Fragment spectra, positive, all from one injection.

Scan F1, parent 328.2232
strong (>30%): 98.0965 [C6H12N+] 126.1278 [C8H16N+] 140.1435 [C9H18N+] 211.1807 [C12H23N2O+] 215.1395 [C10H19N2O3+] 225.1964 [C13H25N2O+] 229.1549 [C11H21N2O3+ loss of C5H9NO] 239.1755 [C13H23N2O2+ loss of C3H7NO2]
medium (5-30%): 84.0810 [C5H10N+] 86.0966 [C5H12N+] 89.0599 133.0860 147.1017 [C7H15O3+] 169.1337 [C9H17N2O+] 173.0921 [C7H13N2O3+] 183.1494 [C10H19N2O+] 197.1286 [C10H17N2O2+] 211.1447 [C11H19N2O2+] 253.1908 [C14H25N2O2+ loss of C2H5NO2] 257.1862 [C13H25N2O3+ loss of C3H5NO] 311.2058 328.2233 [precursor]
-> Composition C16H30N3O4+; not identified further. Confidence 0.98. Observed at 2.2 min.

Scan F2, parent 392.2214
strong (>30%): 136.0759 [C8H10NO+] 229.1550 [C11H21N2O3+] 233.1309 [C10H21N2O2S+] 261.1247
medium (5-30%): 86.0967 [C5H12N+] 141.1022 [C7H13N2O+] 149.0237 [C8H5O3+] 169.1337 [C9H17N2O+] 328.2222 [C16H30N3O4+ loss of CH4OS] 392.2187 [precursor]
weak (<5%): 98.0600 104.0532 124.1123 [C8H14N+] 132.1016 [C6H14NO2+] 147.0446 150.0267 152.1068 183.1487 222.1163 233.0943 288.1717 295.1638
-> Likely formula C17H33N3O5S ([M+H]+, ion C17H34N3O5S+). Class: Polypeptides. Confidence 0.96. Observed at 2.2 min.

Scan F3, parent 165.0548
strong (>30%): 165.0549 [precursor]
medium (5-30%): 109.0286 [C6H5O2+ loss of C3H4O] 122.0363 [C7H6O2+•] 150.0314 [C8H6O3+•]
weak (<5%): 77.0390 79.0545 [C6H7+ loss of C3H2O3] 81.0699 [C6H9+ loss of C3O3] 91.0544 95.0492 [C6H7O+ loss of C3H2O2] 95.0855 105.0336 [C7H5O+ loss of C2H4O2] 105.0445 107.0491 [C7H7O+ loss of C2H2O2] 109.0649 [C7H9O+ loss of C2O2] 119.0856 121.0286 [C7H5O2+ loss of C2H4O] 123.0806 137.0234 [C7H5O3+ loss of C2H4] 137.0597 141.9790 147.0442 [C9H7O2+ loss of H2O] 147.0805
-> Composition C9H9O3+; not identified further. Confidence 1.00. Observed at 2.2 min.

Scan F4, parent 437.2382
strong (>30%): 86.0966 [C5H12N+] 120.0809 [C8H10N+] 187.1442 [C9H19N2O2+] 223.1080 [C11H15N2O3+]
medium (5-30%): 101.0710 [C4H9N2O+] 142.1228 [C8H16NO+] 143.1180 [C7H15N2O+] 166.0865 [C9H12NO2+] 215.1395 [C10H19N2O3+] 237.1233 [C12H17N2O3+] 267.1352 [C13H19N2O4+]
weak (<5%): 131.0816 154.0863 [C8H12NO2+] 159.0766 [C6H11N2O3+] 171.1133 177.1024 183.1138 [C9H15N2O2+] 201.1234 249.1232 [C13H17N2O3+] 254.1503 306.1446 [C15H20N3O4+]
-> Likely formula C21H32N4O6 ([M+H]+, ion C21H33N4O6+). Confidence 0.96. Observed at 2.3 min.

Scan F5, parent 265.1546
strong (>30%): 150.0551 [C8H8NO2+] 265.1545 [precursor]
medium (5-30%): 116.1071 [C6H14NO+] 122.0601 [C7H8NO+] 191.0816 [C10H11N2O2+ loss of C4H10O]
weak (<5%): 193.0972
-> Likely formula C14H20N2O3 ([M+H]+, ion C14H21N2O3+). Confidence 0.86. Observed at 2.1 min.

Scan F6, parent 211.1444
strong (>30%): 86.0966 [C5H12N+] 211.1443 [precursor]
medium (5-30%): 98.0602 [C5H8NO+] 149.0964 [C10H13O+ loss of CH6N2O] 151.0392 177.0912 183.1493 [C10H19N2O+ loss of CO]
weak (<5%): 105.0335 [C7H5O+] 105.0699 [C8H9+] 107.0855 [C8H11+] 114.0915 [C6H12NO+ loss of C5H7NO] 121.1012 [C9H13+ loss of C2H6N2O2] 135.0804 [C9H11O+ loss of C2H8N2O] 138.1277 [C9H16N+ loss of C2H3NO2] 139.0978 149.0236 149.0602 150.0553 151.0582 165.0741 167.1177 [C9H15N2O+ loss of C2H4O] 194.1177 [C11H16NO2+ loss of NH3]
-> Composition C11H19N2O2+; not identified further. Possibly formed in the source. Confidence 0.97. Observed at 2.3 min.

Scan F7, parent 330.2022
strong (>30%): 128.1071 [C7H14NO+]
medium (5-30%): 86.0966 [C5H12N+] 100.1122 [C6H14N+] 118.0863 [C5H12NO2+] 139.1231 [C8H15N2+] 157.1338 [C8H17N2O+] 167.1180 [C9H15N2O+] 171.1130 [C8H15N2O2+] 175.1079 [C7H15N2O3+] 185.1286 [C9H17N2O2+] 195.1129 [C10H15N2O2+] 213.1235 [C10H17N2O3+] 217.1186 [C9H17N2O4+] 330.2025 [precursor]
weak (<5%): 129.1023 [C6H13N2O+] 284.1967 [C14H26N3O3+ loss of CH2O2]
-> Likely formula C15H27N3O5 ([M+H]+, ion C15H28N3O5+). Confidence 0.84. Observed at 2.2 min.

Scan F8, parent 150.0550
strong (>30%): 150.0552 [precursor]
medium (5-30%): 94.0653 [C6H8N+ loss of C2O2] 106.0653 [C7H8N+ loss of CO2] 122.0194 122.0602 [C7H8NO+ loss of CO]
weak (<5%): 95.0491 99.0034 132.0036
-> Composition C8H8NO2+; not identified further. Class: Pyridines and derivatives. Confidence 1.00. Observed at 2.3 min.
Chance of each structure for C8H9NO3 [M+H-H2O]+: Pyridoxal, Cc1ncc(CO)c(C=O)c1O, p=0.30; other, p=0.70

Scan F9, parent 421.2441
strong (>30%): 86.0966 [C5H12N+] 120.0809 [C8H10N+] 191.1178 [C11H15N2O+] 203.1393 [C9H19N2O3+] 219.1134 [C12H15N2O2+] 237.1235 [C12H17N2O3+] 421.2433 [precursor]
medium (5-30%): 154.0857 [C8H12NO2+] 157.1339 [C8H17N2O+] 166.0863 [C9H12NO2+] 171.1491 [C9H19N2O+] 185.1288 [C9H17N2O2+] 199.1447 [C10H19N2O2+] 308.1582 332.1974 [C18H26N3O3+ loss of C3H7NO2]
weak (<5%): 84.0808 [C5H10N+] 130.0862 [C6H12NO2+] 196.8988 211.1442 223.1086 264.1423 365.1784
-> Likely formula C21H32N4O5 ([M+H]+, ion C21H33N4O5+). Class: Polypeptides. Confidence 0.98. Observed at 2.4 min.

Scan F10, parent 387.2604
strong (>30%): 86.0966 [C5H12N+] 129.1023 [C6H13N2O+] 143.1180 [C7H15N2O+] 171.1130 [C8H15N2O2+] 217.1550 [C10H21N2O3+] 270.1818 [C13H24N3O3+]
medium (5-30%): 84.0809 [C5H10N+] 118.0863 [C5H12NO2+] 136.0754 [C8H10NO+] 144.0810 [C10H10N+] 171.0920 [C11H11N2+] 193.0974 [C10H13N2O2+] 225.1600 [C12H21N2O2+] 283.2018 [C15H27N2O3+]
weak (<5%): 140.1431 157.1337 171.1493 182.0606 [C12H8NO+] 194.1002 197.1644 231.1706 387.2632 [precursor]
-> Likely formula C18H34N4O5 ([M+H]+, ion C18H35N4O5+). Confidence 1.00. Observed at 2.3 min.
Chance of each structure for C18H34N4O5 [M+H]+: CC(C)CC(NC(=O)CN)C(=O)NC(C(=O)NC(C(=O)O)C(C)C)C(C)C (in silico), p=0.05; CCC(C)C(NC(=O)CN)C(=O)NC(C(=O)NC(C(=O)O)C(C)C)C(C)C (in silico), p=0.05; other, p=0.90

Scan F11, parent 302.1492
strong (>30%): 159.0919 [C10H11N2+] 285.1232 [C16H17N2O3+ loss of NH3]
medium (5-30%): 86.0966 114.0551 116.0707 130.0653 132.0809 [C9H10N+] 143.1181 144.0809 [C10H10N+] 170.0602 [C11H8NO+] 171.0765 171.1129 172.0759 257.1286 [C15H17N2O2+ loss of CH3NO] 302.1485 [precursor]
weak (<5%): 75.0557 125.0709 132.1019 188.0708 205.0975
-> C16H19N3O3, [M+H]+: trp-pro or an isomer (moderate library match). NC(Cc1c[nH]c2ccccc12)C(=O)N1CCCC1C(=O)O. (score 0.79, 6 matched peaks). Observed at 2.1 min.

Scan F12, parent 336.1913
strong (>30%): 143.1181 [C7H15N2O+] 171.1130 [C8H15N2O2+]
medium (5-30%): 86.0966 [C5H12N+] 120.0809 [C8H10N+] 166.0865 [C9H12NO2+] 187.1442 [C9H19N2O2+] 313.1068
weak (<5%): 84.9599 101.0711 237.1245 254.1612 331.1175 336.1913 [precursor]
-> Likely formula C17H25N3O4 ([M+H]+, ion C17H26N3O4+). Confidence 0.97. Observed at 2.1 min.
Chance of each structure for C17H25N3O4 [M+H]+: Gly-Leu-Phe, CC(C)CC(NC(=O)CN)C(=O)NC(Cc1ccccc1)C(=O)O, p=0.20; Leu-Gly-Phe, CC(C)CC(N)C(=O)NCC(=O)NC(Cc1ccccc1)C(=O)O, p=0.05; Val-Ala-Phe, CC(NC(=O)C(N)C(C)C)C(=O)NC(Cc1ccccc1)C(=O)O, p=0.04; other, p=0.71

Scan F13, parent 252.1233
strong (>30%): 114.0551 [C5H8NO2+] 117.0700 [C9H9+] 171.0806 [C12H11O+ loss of CH7NO3] 188.1072 [C12H14NO+ loss of CH2O2 + H2O] 206.1178 [C12H16NO2+ loss of CH2O2] 252.1232 [precursor]
medium (5-30%): 82.0653 [C5H8N+] 91.0544 [C7H7+] 94.0653 [C6H8N+] 107.0493 [C7H7O+] 128.0708 [C6H10NO2+] 140.0706 [C7H10NO2+] 143.0858 [C11H11+] 145.0650 [C10H9O+] 145.1013 [C11H13+] 160.1124 [C11H14N+ loss of C2H4O4] 178.1226 [C11H16NO+ loss of C2H2O3] 198.0553 199.0754 [C13H11O2+ loss of 2 H2O + NH3] 216.0659 234.0766 234.1127 [C13H16NO3+ loss of H2O]
-> Likely formula C13H17NO4 ([M+H]+, ion C13H18NO4+). Class: Carboxylic acids and derivatives. Confidence 0.84. Observed at 2.4 min.
Chance of each structure for C13H17NO4 [M+H]+: 2-amino-4-(2-phenylethyl)pentanedioic acid, NC(CC(CCc1ccccc1)C(=O)O)C(=O)O, p=0.06; NC(CCCC1OC(=O)C2=C1CCC=C2)C(=O)O (in silico), p=0.05; other, p=0.89

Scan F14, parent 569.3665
strong (>30%): 86.0966 [C5H12N+] 244.1293 [C10H18N3O4+]
medium (5-30%): 84.0447 [C4H6NO+] 101.0711 [C4H9N2O+] 118.0862 [C5H12NO2+] 130.0503 [C5H8NO3+] 147.0766 [C5H11N2O3+] 185.1651 [C10H21N2O+] 199.1808 [C11H23N2O+] 213.1598 [C11H21N2O2+] 215.1394 [C10H19N2O3+] 227.1025 [C10H15N2O4+] 227.1760 [C12H23N2O2+] 325.1874 [C15H25N4O4+] 355.2341 [C17H31N4O4+] 357.2129 [C16H29N4O5+]
weak (<5%): 180.1134 181.0976 209.0921 326.1700 343.1971
-> Likely formula C27H48N6O7 ([M+H]+, ion C27H49N6O7+). Confidence 0.94. Observed at 2.3 min.

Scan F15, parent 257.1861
strong (>30%): 186.1491 [C10H20NO2+ loss of C3H5NO]
medium (5-30%): 86.0966 [C5H12N+] 98.0966 [C6H12N+] 140.1435 [C9H18N+] 257.1863 [precursor]
weak (<5%): 116.0708 130.0864 [C6H12NO2+] 144.1020 [C7H14NO2+] 211.1805
-> Likely formula C13H24N2O3 ([M+H]+, ion C13H25N2O3+). Confidence 0.88. Observed at 2.3 min.

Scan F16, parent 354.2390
strong (>30%): 154.1592 [C10H20N+] 211.1807 [C12H23N2O+] 239.1756 [C13H23N2O2+] 241.1549 [C12H21N2O3+]
medium (5-30%): 98.0965 [C6H12N+] 113.0710 [C5H9N2O+] 116.0707 [C5H10NO2+] 154.0626 [C8H10O3+•] 241.1154 337.0379 354.2395 [precursor]
weak (<5%): 86.0965 [C5H12N+] 120.0809 [C8H10N+] 153.0186 154.9801 155.1181 [C8H15N2O+] 161.0746 166.0864 [C9H12NO2+] 195.1498 200.9852 238.1552 310.1747
-> Likely formula C18H31N3O4 ([M+H]+, ion C18H32N3O4+). Confidence 0.97. Observed at 2.3 min.

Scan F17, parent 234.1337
strong (>30%): 173.0811 [C8H13O4+ loss of C2H7NO] 217.1075 [C10H17O5+ loss of NH3]
medium (5-30%): 111.0442 [C6H7O2+] 129.0547 [C6H9O3+] 155.0704 [C8H11O3+ loss of C2H9NO2] 199.0966 [C10H15O4+ loss of H2O + NH3]
weak (<5%): 83.0493 89.0598 101.0599
-> Composition C10H20NO5+; not identified further. Confidence 1.00. Observed at 2.4 min.

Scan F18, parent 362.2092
strong (>30%): 155.1180 [C8H15N2O+] 215.1394 [C10H19N2O3+]
medium (5-30%): 86.0966 [C5H12N+] 104.0530 120.0809 [C8H10N+] 169.1337 [C9H17N2O+] 197.1287 [C10H17N2O2+] 203.1214 217.1350 231.1161 [C18H15+] 245.1298 [C14H17N2O2+] 263.1399 [C14H19N2O3+ loss of C5H9NO] 362.2083 [precursor]
weak (<5%): 110.0964 116.0704 118.0860 133.0839 172.1156 188.0708 189.0745
-> Likely formula C19H27N3O4 ([M+H]+, ion C19H28N3O4+). Confidence 0.95. Observed at 2.3 min.
Chance of each structure for C19H27N3O4 [M+H]+: Val-Pro-Phe, CC(C)C(N)C(=O)N1CCCC1C(=O)NC(Cc1ccccc1)C(=O)O, p=0.49; Val-Phe-Pro, CC(C)C(N)C(=O)NC(Cc1ccccc1)C(=O)N1CCCC1C(=O)O, p=0.04; Phe-Pro-Val, CC(C)C(NC(=O)C1CCCN1C(=O)C(N)Cc1ccccc1)C(=O)O, p=0.04; other, p=0.43

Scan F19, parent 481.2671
strong (>30%): 136.0759 [C8H10NO+] 295.1649 [C15H23N2O4+]
medium (5-30%): 159.1131 [C7H15N2O2+] 187.1079 [C8H15N2O3+]
weak (<5%): 86.0966 [C5H12N+] 87.0556 114.0915 119.0493 120.0807 132.1019 187.1443 249.1604 278.1391 350.1717 [C17H24N3O5+]
-> Likely formula C23H36N4O7 ([M+H]+, ion C23H37N4O7+). Confidence 0.99. Observed at 2.3 min.

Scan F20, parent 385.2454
strong (>30%): 215.1395 [C10H19N2O3+] 229.1550 [C11H21N2O3+]
medium (5-30%): 127.0867 [C6H11N2O+] 129.1023 [C6H13N2O+] 143.1180 [C7H15N2O+] 155.0818 [C7H11N2O2+] 286.1760 [C13H24N3O4+ loss of C5H9NO]
weak (<5%): 86.0966 [C5H12N+] 116.0707 157.0979 183.1493
-> Likely formula C18H32N4O5 ([M+H]+, ion C18H33N4O5+). Confidence 1.00. Observed at 2.1 min.
Chance of each structure for C18H32N4O5 [M+H]+: CC(C)CC(NC(=O)C1CCCN1C(=O)CNC(=O)C(N)C(C)C)C(=O)O (in silico), p=0.06; CCC(C)C(NC(=O)C1CCCN1C(=O)CNC(=O)C(N)C(C)C)C(=O)O (in silico), p=0.05; other, p=0.89

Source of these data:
Source: Amycolatopsis
Acquired on: Q-Exactive
Preparation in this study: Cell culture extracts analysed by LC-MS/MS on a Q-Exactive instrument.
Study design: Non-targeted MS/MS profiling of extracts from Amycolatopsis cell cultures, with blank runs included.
Method: Q-Exactive LC-MS/MS
Material: cell culture extract
Project: Amycolatopsis Extracts
